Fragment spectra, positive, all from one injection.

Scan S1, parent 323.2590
strong (>30%): 69.0708 [C5H9+] 81.0708 [C6H9+] 83.0864 [C6H11+] 93.0707 [C7H9+] 95.0863 [C7H11+] 107.0862 [C8H11+] 109.1019 [C8H13+] 121.1018 [C9H13+] 137.0966 [C9H13O+] 149.1330 [C11H17+] 165.0916 [C10H13O2+] 193.1231 [C12H17O2+] 269.2275 287.2380 [C20H31O+ (loss of 2 H2O)] 305.2488 [C20H33O2+ (loss of H2O)] 323.2593 [precursor]
medium (5-30%): 123.1174 [C9H15+] 135.1174 [C10H15+] 161.0966 [C11H13O+] 167.1436 [C11H19O+] 175.1125 [C12H15O+] 209.1908
Interpretation: Level 3: related to FA 20:4, with +H2O (+18.0106 Da). That gives C20H35O3+. Treat the relationship as a lead only. Retention time: 17.0 min.

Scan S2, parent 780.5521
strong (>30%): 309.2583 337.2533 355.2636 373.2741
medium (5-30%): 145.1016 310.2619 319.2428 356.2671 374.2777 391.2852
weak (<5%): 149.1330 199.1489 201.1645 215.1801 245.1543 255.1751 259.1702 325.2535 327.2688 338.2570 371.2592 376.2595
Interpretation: Not annotated. Retention time: 16.8 min.

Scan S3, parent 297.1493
strong (>30%): 67.0552 [C5H7+] 81.0707 [C6H9+] 95.0863 [C7H11+] 99.0812 [C6H11O+] 109.1018 [C8H13+] 121.1017 [C9H13+] 123.1174 [C9H15+] 237.0917 [C16H13O2+ (loss of C3H8O)] 261.1859 279.1388 [C19H19O2+ (loss of H2O)] 279.2327 297.1497 [precursor]
medium (5-30%): 69.0709 [C5H9+] 83.0864 [C6H11+] 107.0862 [C8H11+] 133.1018 [C10H13+] 135.1174 [C10H15+] 147.1173 [C11H15+] 161.1332 [C12H17+] 211.0759 [C14H11O2+ (loss of C5H10O)] 243.2113 261.2220
Interpretation: Ion formula C19H21O3+; adduct and structure open. Retention time: 16.6 min.

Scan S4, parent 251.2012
strong (>30%): 59.0502 [C3H7O+] 67.0552 [C5H7+] 69.0709 [C5H9+] 81.0708 [C6H9+] 95.0863 [C7H11+] 109.1018 [C8H13+] 121.1017 [C9H13+] 123.0812 [C8H11O+] 123.1174 [C9H15+] 135.1174 [C10H15+]
medium (5-30%): 57.0708 [C4H9+] 83.0862 [C6H11+] 93.0705 [C7H9+] 95.0498 [C6H7O+] 107.0862 [C8H11+] 120.0574 [C8H8O+•] 137.1329 [C10H17+] 191.1796 [C14H23+ (loss of C2H4O2)] 215.1796 [C16H23+ (loss of 2 H2O)] 233.1545 233.1895 251.2017 [precursor]
Interpretation: Ion formula C16H27O2+; adduct and structure open. Class: Fatty Acyls. Retention time: 16.6 min.

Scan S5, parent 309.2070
strong (>30%): 81.0709 [C6H9+] 83.0864 [C6H11+] 93.0707 [C7H9+] 95.0862 [C7H11+] 107.0861 [C8H11+] 109.1017 [C8H13+] 119.0863 [C9H11+] 121.1015 [C9H13+] 123.0810 [C8H11O+] 123.1173 [C9H15+] 133.1016 [C10H13+] 135.1175 [C10H15+] 145.1015 [C11H13+] 149.1330 [C11H17+] 159.1172 [C12H15+] 193.1231 [C12H17O2+] 255.1737 273.1859 [C18H25O2+ (loss of 2 H2O)] 291.1970 [C18H27O3+ (loss of H2O)] 309.2076 [precursor]
medium (5-30%): 113.0605 [C6H9O2+] 147.1174 [C11H15+]
Interpretation: Ion formula C18H29O4+; adduct and structure open. Retention time: 16.9 min.

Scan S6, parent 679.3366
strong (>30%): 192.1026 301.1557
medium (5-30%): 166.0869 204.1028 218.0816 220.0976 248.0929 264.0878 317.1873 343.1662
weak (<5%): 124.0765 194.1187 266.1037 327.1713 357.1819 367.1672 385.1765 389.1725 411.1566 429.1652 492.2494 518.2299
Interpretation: No confident match or formula. Retention time: 17.0 min.

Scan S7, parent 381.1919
strong (>30%): 271.1704 [C18H23O2+] 317.1760 [C19H25O4+ (loss of CH2O2 + H2O)] 345.1712 [C20H25O5+ (loss of 2 H2O)]
medium (5-30%): 81.0709 [C6H9+] 93.0707 [C7H9+] 95.0863 [C7H11+] 107.0862 [C8H11+] 123.1177 [C9H15+] 243.1743 253.1587 259.1700 [C17H23O2+] 289.1809 [C18H25O3+ (loss of C2H4O4)] 299.1657 [C19H23O3+ (loss of CH6O4)] 318.1795
weak (<5%): 105.0706 [C8H9+] 109.1018 [C8H13+] 121.1017 [C9H13+] 123.0809 [C8H11O+] 133.1018 225.1639 [C17H21+] 227.1806 255.1751 [C18H23O+]
Interpretation: Likely formula C20H28O7 ([M+H]+, ion C20H29O7+). Retention time: 16.7 min.

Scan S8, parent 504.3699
strong (>30%): 109.1018 [C8H13+] 161.1334 [C12H17+] 175.1487 [C13H19+] 189.1646 [C14H21+] 207.1752 [C14H23O+] 217.1593 [C15H21O+] 233.1544 [C15H21O2+] 405.3167 [C29H41O+ (loss of CH9NO4)] 423.3269 [C29H43O2+ (loss of CH7NO3)] 433.3113 [C30H41O2+ (loss of H9NO3)] 441.3380 [C29H45O3+ (loss of CH5NO2)] 451.3227 [C30H43O3+ (loss of 2 H2O + NH3)] 469.3334 [C30H45O4+ (loss of H2O + NH3)] 487.3434 [C30H47O5+ (loss of NH3)]
medium (5-30%): 95.0862 [C7H11+] 149.0967 [C10H13O+] 149.1331 [C11H17+] 159.1174 [C12H15+] 187.1489 [C14H19+] 201.1650 [C15H21+] 245.1547 [C16H21O2+] 385.2750 [C25H37O3+]
Interpretation: Ion formula C30H50NO5+; adduct and structure open. Retention time: 16.6 min.

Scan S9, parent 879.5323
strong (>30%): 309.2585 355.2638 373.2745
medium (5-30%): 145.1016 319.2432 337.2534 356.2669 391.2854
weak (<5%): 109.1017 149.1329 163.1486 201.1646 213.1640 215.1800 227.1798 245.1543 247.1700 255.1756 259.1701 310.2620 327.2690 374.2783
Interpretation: No annotation. Retention time: 16.7 min.

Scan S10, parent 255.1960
strong (>30%): 121.1018 [C9H13+] 137.0965 [C9H13O+] 159.1173 [C12H15+ (loss of C3H12O3)] 177.1280 [C12H17O+ (loss of C3H10O2)]
medium (5-30%): 57.0709 [C4H9+] 69.0708 [C5H9+] 81.0707 [C6H9+] 95.0863 [C7H11+] 97.0655 [C6H9O+] 107.0861 [C8H11+] 109.1019 [C8H13+] 117.0553 [C5H9O3+] 119.0860 [C9H11+] 123.0810 [C8H11O+] 135.1174 [C10H15+] 139.1122 [C9H15O+] 177.1638 [C13H21+ (loss of C2H6O3)] 191.1801 [C14H23+ (loss of CH2O2 + H2O)] 195.1387 [C12H19O2+ (loss of C3H8O)] 197.1180 [C11H17O3+ (loss of C4H10)] 219.1752 [C15H23O+ (loss of 2 H2O)] 237.1855 [C15H25O2+ (loss of H2O)]
Interpretation: Ion formula C15H27O3+; adduct and structure open. Retention time: 16.6 min.

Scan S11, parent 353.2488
strong (>30%): 271.1703 [C18H23O2+ (loss of C6H10)] 335.2383 [C24H31O+ (loss of H2O)] 353.2491 [precursor]
medium (5-30%): 81.0707 [C6H9+] 83.0865 [C6H11+] 95.0862 [C7H11+] 99.0812 [C6H11O+] 107.0862 [C8H11+] 109.1019 [C8H13+] 121.1017 [C9H13+] 123.0808 [C8H11O+] 133.1019 [C10H13+] 137.0969 [C9H13O+] 145.1017 [C11H13+] 147.1174 [C11H15+] 157.1018 [C12H13+] 159.1180 [C12H15+] 197.1330 [C15H17+] 211.1492 [C16H19+] 235.1493 [C18H19+] 253.1600 [C18H21O+] 289.2180 [C19H29O2+ (loss of C5H4)]
Interpretation: Ion formula C24H33O2+; adduct and structure open. Possibly formed in the source. Retention time: 16.7 min.

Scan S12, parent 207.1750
strong (>30%): 133.1019 [C10H13+ (loss of C4H10O)] 189.1645 [C14H21+ (loss of H2O)] 207.1751 [precursor]
medium (5-30%): 67.0554 [C5H7+] 81.0706 [C6H9+] 83.0863 [C6H11+] 85.0660 [C5H9O+] 91.0553 [C7H7+] 93.0709 [C7H9+] 95.0862 [C7H11+] 105.0709 [C8H9+] 107.0865 [C8H11+] 109.1020 [C8H13+ (loss of C6H10O)] 119.0862 [C9H11+ (loss of C5H12O)] 121.1023 [C9H13+ (loss of C5H10O)] 123.1174 [C9H15+ (loss of C5H8O)] 135.1182 [C10H15+ (loss of C4H8O)] 147.1175 [C11H15+ (loss of C3H8O)] 149.1335 [C11H17+ (loss of C3H6O)] 161.0969 161.1333 [C12H17+ (loss of C2H6O)] 163.1490 [C12H19+ (loss of C2H4O)]
Interpretation: Ion formula C14H23O+; adduct and structure open. May be an in-source fragment of S8. Retention time: 16.6 min.

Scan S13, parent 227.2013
strong (>30%): 57.0709 [C4H9+] 69.0708 [C5H9+] 81.0708 [C6H9+] 83.0864 [C6H11+] 85.0657 [C5H9O+] 93.0705 [C7H9+] 95.0863 [C7H11+] 97.0657 [C6H9O+] 97.1019 [C7H13+] 107.0862 [C8H11+] 109.1019 [C8H13+] 121.1018 [C9H13+] 123.0812 [C8H11O+] 123.1176 [C9H15+] 131.0861 135.1174 149.0967 149.1329 [C11H17+ (loss of C3H10O2)] 153.1279 [C10H17O+ (loss of C4H10O)] 167.1080 191.1077 191.1802 [C14H23+ (loss of 2 H2O)]
Interpretation: Likely formula C14H26O2 ([M+H]+, ion C14H27O2+). Class: Fatty Acyls. Retention time: 16.9 min.

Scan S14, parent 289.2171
strong (>30%): 243.2116 [C18H27+ (loss of CH2O2)] 271.2068 [C19H27O+ (loss of H2O)]
medium (5-30%): 81.0708 [C6H9+] 95.0863 [C7H11+] 97.1021 [C7H13+] 109.1018 [C8H13+] 119.0864 [C9H11+] 121.1018 [C9H13+] 123.1174 [C9H15+] 133.1014 [C10H13+] 135.1173 [C10H15+] 147.1175 [C11H15+] 159.1177 [C12H15+] 161.1331 [C12H17+] 173.1333 [C13H17+] 175.1123 [C12H15O+] 187.1490 [C14H19+] 193.1235 [C12H17O2+ (loss of C7H12)] 253.1963 [C19H25+ (loss of 2 H2O)] 289.2179 [precursor]
weak (<5%): 69.0709 [C5H9+] 105.0708 [C8H9+]
Interpretation: Ion formula C19H29O2+; adduct and structure open. Retention time: 17.0 min.

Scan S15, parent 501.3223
strong (>30%): 95.0863 [C7H11+] 109.1018 [C8H13+] 119.0860 [C9H11+] 121.1017 [C9H13+] 145.1017 [C11H13+] 147.1173 [C11H15+] 149.0966 159.1173 [C12H15+] 161.1329 [C12H17+] 173.1330 [C13H17+] 175.1487 [C13H19+] 185.1331 [C14H17+] 187.1487 [C14H19+] 199.1488 [C15H19+] 201.1644 [C15H21+] 203.1438 217.1592 [C15H21O+] 221.1541 [C14H21O2+] 233.1541 245.1543 [C16H21O2+] 419.2958 [C29H39O2+ (loss of CH6O4)] 437.3066 [C29H41O3+ (loss of CH2O2 + H2O)]
Interpretation: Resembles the [M+H]+ spectrum of ilexgeninA (CC1CCC2(C(=O)O)CCC3(C)C(=CCC4C5(C)CCC(O)C(C)(C(=O)O)C5CCC43C)C2C1(C)O, m/z 503.3367); the precursor differs by -H2. That gives C30H44O6 ([M+H]+). The formula is firmer than the structure. Retention time: 16.6 min.

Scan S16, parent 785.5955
strong (>30%): 357.2795 [C24H37O2+]
medium (5-30%): 121.1019 [C9H13+] 135.1173 [C10H15+] 147.1174 [C11H15+] 149.1331 [C11H17+] 161.1331 [C12H17+] 175.1488 [C13H19+] 215.1805 [C16H23+] 221.1545 [C14H21O2+] 247.1703 [C16H23O2+] 261.1859 [C17H25O2+] 309.2589 [C23H33+] 310.2621 311.2663 321.2583 [C24H33+] 337.2538 [C24H33O+] 338.2573 339.2691 [C24H35O+] 355.2641 [C24H35O2+] 356.2678 373.2749 [C24H37O3+] 374.2781
Interpretation: Ion formula C48H81O8+; adduct and structure open. Class: Steroids and steroid derivatives. Retention time: 16.7 min.
Possible structures for C24H40O4 [2M+H]+ (probability): Deoxycholic acid, CC(CCC(=O)O)C1CCC2C3CCC4CC(O)CCC4(C)C3CC(O)C12C (0.30); ChenoDeoxyCholic acid, CC(CCC(=O)O)C1CCC2C3C(O)CC4CC(O)CCC4(C)C3CCC12C (0.14); Hyodeoxycholic acid, CC(CCC(=O)O)C1CCC2C3CC(O)C4CC(O)CCC4(C)C3CCC12C (0.07); 1beta,3alpha-Dihydroxy-5beta-cholan-24-oic Acid, CC(CCC(=O)O)C1CCC2C3CCC4CC(O)CC(O)C4(C)C3CCC12C (0.04); CC(CCC(=O)O)C1CCC2C3CCC4CC(O)CCC4(C)C3C(O)CC12C (0.04); none of these (0.41)

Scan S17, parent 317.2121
strong (>30%): 243.2116 [C18H27+ (loss of C2H2O3)]
medium (5-30%): 69.0710 [C5H9+] 81.0708 [C6H9+] 83.0865 [C6H11+] 93.0708 [C7H9+] 95.0863 [C7H11+] 97.1021 [C7H13+] 107.0866 [C8H11+] 109.1019 [C8H13+] 121.1019 [C9H13+] 133.1017 [C10H13+] 135.1175 [C10H15+] 147.1172 [C11H15+] 149.1335 [C11H17+] 161.1328 [C12H17+] 187.1485 [C14H19+] 271.2070 [C19H27O+ (loss of CH2O2)] 289.2176 [C19H29O2+ (loss of CO)]
weak (<5%): 67.0552 [C5H7+] 119.0862 [C9H11+] 245.2275 [C18H29+ (loss of C2O3)] 263.2375
Interpretation: Ion formula C20H29O3+; adduct and structure open. Retention time: 17.0 min.

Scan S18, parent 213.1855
strong (>30%): 69.0708 [C5H9+] 81.0708 [C6H9+] 83.0863 [C6H11+] 93.0706 [C7H9+] 95.0862 [C7H11+] 97.1019 [C7H13+] 107.0863 [C8H11+] 109.1019 [C8H13+] 121.1019 123.1174 [C9H15+ (loss of C4H10O2)] 135.1173 [C10H15+ (loss of C3H10O2)] 149.1330 [C11H17+ (loss of C2H8O2)] 177.1647 [C13H21+ (loss of 2 H2O)] 195.1388
medium (5-30%): 67.0552 [C5H7+] 85.0655 [C5H9O+] 97.0655 [C6H9O+] 111.0808 [C7H11O+] 137.1331 [C10H17+ (loss of C3H8O2)] 177.1285 195.1755 [C13H23O+ (loss of H2O)] 213.1831
Interpretation: Likely formula C13H24O2 ([M+H]+, ion C13H25O2+). Retention time: 16.7 min.

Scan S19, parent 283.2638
strong (>30%): 69.0708 [C5H9+] 81.0707 [C6H9+] 83.0864 [C6H11+] 89.0605 95.0862 [C7H11+] 109.1019 [C8H13+] 121.1017 [C9H13+] 127.1121 [C8H15O+] 133.0865 135.1173 [C10H15+] 247.1705 283.2642 [precursor]
medium (5-30%): 57.0709 [C4H9+] 67.0552 [C5H7+] 71.0864 [C5H11+] 97.0658 [C6H9O+] 97.1021 [C7H13+] 107.0863 [C8H11+] 123.1174 [C9H15+] 149.1331 [C11H17+] 229.1585 265.2174
Interpretation: Likely formula C18H34O2 ([M+H]+, ion C18H35O2+). Retention time: 16.7 min.

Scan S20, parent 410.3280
strong (>30%): 357.2799 [C24H37O2+ (loss of 2 H2O + NH3)]
medium (5-30%): 81.0708 [C6H9+] 95.0863 [C7H11+] 107.0862 [C8H11+] 109.1019 [C8H13+] 121.0290 121.1017 [C9H13+] 133.1016 [C10H13+] 135.1175 [C10H15+] 147.1173 [C11H15+] 149.1330 [C11H17+] 161.1331 [C12H17+] 175.1487 [C13H19+] 209.1551 215.1802 [C16H23+] 221.1548 [C14H21O2+] 247.1698 261.1862 321.2593 [C24H33+ (loss of H11NO4)] 339.2696 [C24H35O+ (loss of H9NO3)] 356.2672 358.2837
Interpretation: [M+NH4]+ of C24H40O4. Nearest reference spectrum Deoxycholic acid, CC(CCC(=O)O)C1CCC2C3CCC4CC(O)CCC4(C)C3CC(O)C12C; the fit is partial, so an isomer is as likely. Could also be ChenoDeoxyCholic acid (CC(CCC(=O)O)C1CCC2C3C(O)CC4CC(O)CCC4(C)C3CCC12C). Belongs to Lipids and lipid-like molecules > Steroids and steroid derivatives. Retention time: 16.7 min.

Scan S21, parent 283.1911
strong (>30%): 67.0551 [C5H7+] 69.0708 [C5H9+] 71.0865 81.0707 [C6H9+] 83.0863 [C6H11+] 89.0606 93.0707 [C7H9+] 95.0863 [C7H11+] 99.0812 107.0862 [C8H11+] 109.1019 [C8H13+] 121.1017 [C9H13+] 123.0811 [C8H11O+] 133.1017 [C10H13+] 135.1173 [C10H15+] 149.1328 [C11H17+] 211.1490 [C16H19+ (loss of H8O4)] 229.1597 [C16H21O+ (loss of 3 H2O)] 247.1699 [C16H23O2+ (loss of 2 H2O)] 265.2173
medium (5-30%): 97.1020 [C7H13+] 149.0965 [C10H13O+]
Interpretation: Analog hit: FA 18:2;O3 | [M+H-H2O]+ | delta -28.0313 | -C2H4. Ion formula C16H27O4+. The formula is firmer than the structure. Retention time: 16.6 min.

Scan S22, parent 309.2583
strong (>30%): 145.1017 [C11H13+] 309.2586 [precursor]
medium (5-30%): 81.0708 [C6H9+] 95.0862 [C7H11+] 107.0862 [C8H11+] 113.0603 147.1172 [C11H15+] 149.1329 [C11H17+] 161.1330 [C12H17+] 199.1488 [C15H19+] 201.1646 [C15H21+] 213.1648 [C16H21+ (loss of C7H12)] 215.1801 [C16H23+ (loss of C7H10)] 227.1806 [C17H23+ (loss of C6H10)]
weak (<5%): 83.0862 [C6H11+] 93.0706 [C7H9+] 109.1018 [C8H13+] 119.0861 [C9H11+] 121.1016 [C9H13+] 135.1176 [C10H15+] 159.1171 [C12H15+] 291.1970
Interpretation: Ion formula C23H33+; adduct and structure open. Possibly formed in the source. Retention time: 16.8 min.

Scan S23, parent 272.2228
strong (>30%): 109.1019 [C8H13+] 191.1802 [C14H23+ (loss of CH7NO3)] 219.1748 [C15H23O+ (loss of 2 H2O + NH3)] 237.1857 [C15H25O2+ (loss of H2O + NH3)]
medium (5-30%): 57.0709 [C4H9+] 81.0707 [C6H9+] 83.0866 [C6H11+] 95.0864 [C7H11+] 107.0861 [C8H11+] 111.0809 [C7H11O+] 113.0602 [C6H9O2+] 121.1016 [C9H13+] 135.1173 [C10H15+] 137.0968 [C9H13O+] 151.1125 161.1331 [C12H17+] 175.1488 [C13H19+ (loss of C2H11NO3)] 177.1645 [C13H21+ (loss of C2H9NO3)] 179.1436 [C12H19O+ (loss of C3H11NO2)] 195.1384 [C12H19O2+ (loss of C3H11NO)] 201.1649 [C15H21+ (loss of H9NO3)] 255.1958 [C15H27O3+ (loss of NH3)]
Interpretation: Likely formula C15H26O3 ([M+NH4]+, ion C15H30NO3+). Retention time: 16.7 min.

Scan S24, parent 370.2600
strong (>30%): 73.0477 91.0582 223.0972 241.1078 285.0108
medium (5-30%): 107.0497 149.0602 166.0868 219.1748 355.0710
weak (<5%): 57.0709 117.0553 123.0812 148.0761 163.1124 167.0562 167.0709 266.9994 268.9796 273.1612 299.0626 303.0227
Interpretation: Unknown. Retention time: 16.9 min.

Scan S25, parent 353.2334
strong (>30%): 95.0862 [C7H11+] 123.0812 [C8H11O+] 149.1334 [C11H17+] 289.2175 [C19H29O2+ (loss of CH2O2 + H2O)]
medium (5-30%): 69.0708 [C5H9+] 81.0707 [C6H9+] 107.0862 [C8H11+] 109.1020 [C8H13+] 121.1018 [C9H13+] 123.1173 [C9H15+] 133.1016 [C10H13+] 135.1175 [C10H15+] 139.1121 [C9H15O+] 145.1017 [C11H13+] 147.1170 [C11H15+] 151.0761 [C9H11O2+] 157.1026 [C12H13+] 175.1490 [C13H19+] 189.1640 [C14H21+] 271.2074 [C19H27O+ (loss of CH6O4)] 317.2112 335.2398
Interpretation: Likely formula C20H32O5 ([M+H]+, ion C20H33O5+). Class: Prenol lipids. Retention time: 16.6 min.

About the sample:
Organism: Mus musculus
Instrument: Q-Exactive
Preparation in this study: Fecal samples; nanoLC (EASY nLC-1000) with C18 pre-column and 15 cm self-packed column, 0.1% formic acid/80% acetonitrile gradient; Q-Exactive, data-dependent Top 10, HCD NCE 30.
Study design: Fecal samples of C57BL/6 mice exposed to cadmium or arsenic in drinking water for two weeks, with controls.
Medium: drinking water
Method: nanoLC Q-Exactive positive DDA
Strain: C57BL/6
Time: 2 weeks exposure
Material: feces
Title: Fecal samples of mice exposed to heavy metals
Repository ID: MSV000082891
